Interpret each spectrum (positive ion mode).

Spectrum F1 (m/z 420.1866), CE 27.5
70.0660:19; 79.0550:3; 85.0291:4 "C4H5O2+"; 86.0971:3; 91.0548:2; 92.0498:2; 93.0705:5 "C7H9+"; 97.0292:2; 110.0605:16; 120.0810:2; 121.1016:3; 148.0519:3; 166.0629:3; 167.0701:5 "C9H11O3+"; 181.0860:100 "C10H13O3+"; 182.0899:4; 195.1018:3; 223.0967:24 "C12H15O4+"; 226.0842:2; 241.1072:44 "C12H17O5+"; 242.1109:2; 263.1396:7
-> Ion C18H30NO10+, likely [M+NH4]+ of C18H26O10; structure open. Confidence 0.99.
Structure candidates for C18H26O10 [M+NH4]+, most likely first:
- COc1cc(CCC(=O)OC2OC(CO)C(O)C(O)C2O)cc(OC)c1OC (in silico): 0.19
- none of these: 0.81

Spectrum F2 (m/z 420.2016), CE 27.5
67.0550:1 "C5H7+"; 69.0344:4 "C4H5O+"; 71.0501:1 "C4H7O+"; 79.0551:1 "C6H7+"; 81.0704:1 "C6H9+"; 91.0549:2 "C7H7+"; 93.0706:1 "C7H9+"; 96.0814:1 "C6H10N+"; 119.0859:1 "C9H11+"; 126.0918:1 "C7H12NO+"; 129.0694:1 "C10H9+"; 136.1122:1 "C9H14N+"; 152.1070:1 "C9H14NO+"; 153.0179:1 "C7H5O4+"; 154.1227:7 "C9H16NO+"; 185.0963:1 "C13H13O+"; 192.1384:2 "C12H18NO+"; 219.0655:1 "C12H11O4+"; 220.1337:1 "C13H18NO2+"; 291.1227:4 "C16H19O5+"; 402.1925:1 "C22H28NO6+ loss of H2O"; 420.2017:100 "C22H30NO7+ (precursor)"
-> Ion C22H30NO7+, likely [M+H]+ of C22H29NO7; structure open. Confidence 0.94.

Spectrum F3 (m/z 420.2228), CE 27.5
67.0551:12 "C5H7+"; 69.0706:5 "C5H9+"; 79.0549:15 "C6H7+"; 81.0342:5 "C5H5O+"; 81.0706:100 "C6H9+"; 85.0292:8 "C4H5O2+"; 87.0084:3; 91.0550:5 "C7H7+"; 93.0704:5 "C7H9+"; 95.0496:5 "C6H7O+"; 95.0860:18 "C7H11+"; 97.0289:5 "C5H5O2+"; 105.0187:5 "C3H5O4+"; 105.0705:15 "C8H9+"; 107.0861:3; 109.1016:6 "C8H13+"; 121.0652:3; 127.0392:7 "C6H7O3+"; 137.1326:18 "C10H17+"; 145.0498:5 "C6H9O4+"; 231.0506:3; 329.2101:3
-> Ion C19H34NO9+, likely [M+NH4]+ of C19H30O9; structure open. Confidence 0.94.
Structure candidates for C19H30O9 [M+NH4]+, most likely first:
- C=CC(C)(CCC=C(C)C)OC1OC(COC(=O)CC(=O)O)C(O)C(O)C1O: 0.44
- CC(C)=CCCC(C)=CCOC1OC(COC(=O)CC(=O)O)C(O)C(O)C1O: 0.33
- none of these: 0.23

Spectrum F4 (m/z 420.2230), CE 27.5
55.0551:4; 67.0551:9 "C5H7+"; 79.0550:10 "C6H7+"; 81.0342:6 "C5H5O+"; 81.0706:100 "C6H9+"; 83.0862:3; 85.0290:9 "C4H5O2+"; 87.0085:5 "C3H3O3+"; 91.0549:6 "C7H7+"; 93.0704:3; 95.0496:4; 95.0861:10 "C7H11+"; 105.0187:8 "C3H5O4+"; 105.0705:5 "C8H9+"; 107.0496:3; 109.1021:8 "C8H13+"; 119.0861:4; 127.0393:6 "C6H7O3+"; 131.0861:3; 137.1328:26 "C10H17+"; 231.0506:4 "C9H11O7+"; 329.2126:3
-> Ion C19H34NO9+, likely [M+NH4]+ of C19H30O9; structure open. Confidence 0.95.
Structure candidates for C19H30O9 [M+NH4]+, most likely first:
- CC(C)=CCCC(C)=CCOC1OC(COC(=O)CC(=O)O)C(O)C(O)C1O: 0.19
- C=CC(C)(CCC=C(C)C)OC1OC(COC(=O)CC(=O)O)C(O)C(O)C1O: 0.16
- none of these: 0.65

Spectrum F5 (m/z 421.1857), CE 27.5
67.0551:16 "C5H7+"; 69.0344:12 "C4H5O+"; 79.0549:8 "C6H7+"; 81.0342:25 "C5H5O+"; 85.0290:8 "C4H5O2+"; 93.0705:12 "C7H9+"; 95.0496:15 "C6H7O+"; 95.0861:8 "C7H11+"; 107.0496:14 "C7H7O+"; 109.0287:10 "C6H5O2+"; 109.1015:13 "C8H13+"; 121.1013:14 "C9H13+"; 123.0443:100 "C7H7O2+"; 137.0962:11 "C9H13O+"; 161.0598:17 "C10H9O2+"; 163.0753:38 "C10H11O2+"; 175.0755:10 "C11H11O2+"; 203.0703:21 "C12H11O3+"; 203.1070:12 "C13H15O2+"; 241.1223:15 "C16H17O2+"; 259.1330:36 "C16H19O3+"; 403.1750:9 "C22H27O7+ loss of H2O"
-> The ion is C22H29O8+. Confidence 1.00.

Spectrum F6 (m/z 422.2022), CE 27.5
72.0815:14; 79.0548:18 "C6H7+"; 81.0707:17 "C6H9+"; 99.0445:14 "C5H7O2+"; 107.0497:14 "C7H7O+"; 109.1016:25 "C8H13+"; 119.0856:15 "C9H11+"; 133.1014:18 "C10H13+"; 137.0597:19 "C8H9O2+"; 137.0961:49 "C9H13O+"; 143.0857:20 "C11H11+"; 147.0804:18 "C10H11O+"; 161.0962:93 "C11H13O+"; 165.0912:90 "C10H13O2+"; 176.0375:21; 189.0915:19 "C12H13O2+"; 196.0949:20; 207.1018:100 "C12H15O3+"; 225.1125:39 "C12H17O4+"; 268.0823:15; 275.1239:17; 293.1473:32
-> The ion is C18H32NO10+. Confidence 1.00.

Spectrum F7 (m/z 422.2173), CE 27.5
68.0502:1 "C4H6N+"; 69.0342:1 "C4H5O+"; 69.0707:1 "C5H9+"; 81.0704:1 "C6H9+"; 82.0658:2 "C5H8N+"; 83.0134:2 "C4H3O2+"; 83.0736:2; 96.0814:4 "C6H10N+"; 105.0703:1 "C8H9+"; 121.0649:1 "C8H9O+"; 124.1127:2 "C8H14N+"; 138.1281:1 "C9H16N+"; 140.0705:1 "C7H10NO2+"; 155.0705:2 "C8H11O3+"; 164.1439:1 "C11H18N+"; 170.1179:3 "C9H16NO2+"; 194.1176:11 "C11H16NO2+"; 208.1335:2 "C12H18NO2+"; 250.1803:2 "C15H24NO2+"; 278.1756:4 "C16H24NO3+"; 404.2073:2 "C22H30NO6+ loss of H2O"; 422.2173:100 "C22H32NO7+ (precursor)"
-> Ion C22H32NO7+, likely [M+H]+ of C22H31NO7; structure open. Confidence 0.93.

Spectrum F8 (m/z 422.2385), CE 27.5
55.0552:5 "C4H7+"; 69.0707:6 "C5H9+"; 81.0707:19 "C6H9+"; 85.0291:30 "C4H5O2+"; 93.0704:12 "C7H9+"; 95.0860:16 "C7H11+"; 97.0654:10 "C6H9O+"; 99.0448:8 "C5H7O2+"; 105.0703:19 "C8H9+"; 107.0860:13 "C8H11+"; 113.0966:16 "C7H13O+"; 119.0860:14 "C9H11+"; 121.1016:11 "C9H13+"; 123.0810:6 "C8H11O+"; 123.1172:9 "C9H15+"; 141.1273:9 "C9H17O+"; 147.1169:39 "C11H15+"; 165.1277:26 "C11H17O+"; 176.0383:7; 207.1382:17 "C13H19O2+"; 225.1487:100 "C13H21O3+"; 243.1592:13 "C13H23O4+"
-> Ion C19H36NO9+, likely [M+NH4]+ of C19H32O9; structure open. Confidence 0.98.

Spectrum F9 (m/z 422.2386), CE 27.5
55.0551:7 "C4H7+"; 69.0708:9 "C5H9+"; 81.0705:24 "C6H9+"; 83.0498:8 "C5H7O+"; 85.0291:29 "C4H5O2+"; 93.0704:13 "C7H9+"; 95.0860:19 "C7H11+"; 97.0653:10 "C6H9O+"; 105.0704:29 "C8H9+"; 107.0859:19 "C8H11+"; 111.0809:9 "C7H11O+"; 113.0966:17 "C7H13O+"; 119.0860:15 "C9H11+"; 121.1014:11 "C9H13+"; 123.0808:8 "C8H11O+"; 123.1171:19 "C9H15+"; 141.1277:8; 147.1169:52 "C11H15+"; 165.1276:27 "C11H17O+"; 207.1381:17 "C13H19O2+"; 225.1486:100 "C13H21O3+"; 243.1585:13 "C13H23O4+"
-> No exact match. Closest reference: 12:4+3O fatty acyl hexoside, O=C(O)CC1CCC(=O)C1CC=CCCOC1OC(CO)C(O)C(O)C1O ([M+NH4]+ 406.2072), shifted by +16.0313 (+CH4). (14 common, 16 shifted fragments) That gives C19H32O9 ([M+NH4]+). Treat the relationship as a lead only.

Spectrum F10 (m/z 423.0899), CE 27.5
100.0442:1; 130.0658:1; 159.0917:1; 167.0316:1; 167.0704:1; 170.0603:1; 174.0292:1; 175.0367:6 "C8H8NaO3+"; 185.0421:2; 203.0319:1; 225.1485:1; 227.0528:5 "C8H12NaO6+"; 271.0424:7 "C9H12NaO8+"; 337.0894:7 "C14H18NaO8+ loss of C3H2O3"; 347.0729:1; 361.0888:1; 379.1000:53 "C16H20NaO9+ loss of CO2"; 380.1032:3; 423.0899:100 "C17H20NaO11+ (precursor)"
-> Ion C17H20NaO11+, likely [M+Na]+ of C17H20O11; structure open. Class: Organooxygen compounds. Confidence 0.98.
Structure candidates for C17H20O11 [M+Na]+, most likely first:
- COC(=O)c1ccccc1OC1OC(COC(=O)CC(=O)O)C(O)C(O)C1O (in silico): 0.21
- none of these: 0.79

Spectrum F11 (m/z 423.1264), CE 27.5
91.0548:1 "C7H7+"; 121.0647:1 "C8H9O+"; 167.0712:1 "C9H11O3+"; 171.0267:1 "C5H8NaO5+"; 181.0494:1 "C9H9O4+"; 193.0499:1 "C10H9O4+"; 213.0375:1 "C7H10NaO6+"; 233.0786:12 "C11H14NaO4+"; 234.0825:1; 261.0737:3 "C12H14NaO5+"; 275.0856:2; 275.1112:1 "C10H20NaO7+"; 306.0154:1; 329.1037:1; 347.1102:1 "C16H20NaO7+ loss of C2H4O3"; 381.7157:1; 405.1174:1 "C18H22NaO9+ loss of H2O"; 423.1263:100 "C18H24NaO10+ (precursor)"
-> Ion C18H24NaO10+, likely [M+Na]+ of C18H24O10; structure open. Confidence 0.98.

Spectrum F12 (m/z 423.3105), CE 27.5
55.0552:7 "C4H7+"; 57.0708:5 "C4H9+"; 67.0551:11 "C5H7+"; 69.0707:14 "C5H9+"; 79.0551:7 "C6H7+"; 81.0706:18 "C6H9+"; 91.0550:6 "C7H7+"; 93.0705:10 "C7H9+"; 95.0861:17 "C7H11+"; 105.0704:10 "C8H9+"; 107.0860:12 "C8H11+"; 109.0652:14 "C7H9O+"; 109.1017:9 "C8H13+"; 119.0859:11 "C9H11+"; 121.1015:8 "C9H13+"; 123.0808:49 "C8H11O+"; 133.1016:7 "C10H13+"; 135.0804:9 "C9H11O+"; 179.1432:46 "C12H19O+"; 331.2632:33 "C22H35O2+ loss of C3H8O3"; 349.2730:11; 423.3108:100 "C25H43O5+ (precursor)"
-> Ion C25H43O5+, likely [M+H]+ of C25H42O5; structure open. Confidence 0.83.
Structure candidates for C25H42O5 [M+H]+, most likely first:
- CCCCCc1oc(C=CCCCCCCCCC(=O)OCC(O)CO)c(C)c1C (in silico): 0.16
- none of these: 0.84

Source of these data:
Study organism: Persicaria chinensis
Acquired on: Q Exactive
Data set: Reference metabolome of Persicaria chinensis, several tissues, redundant spectra removed
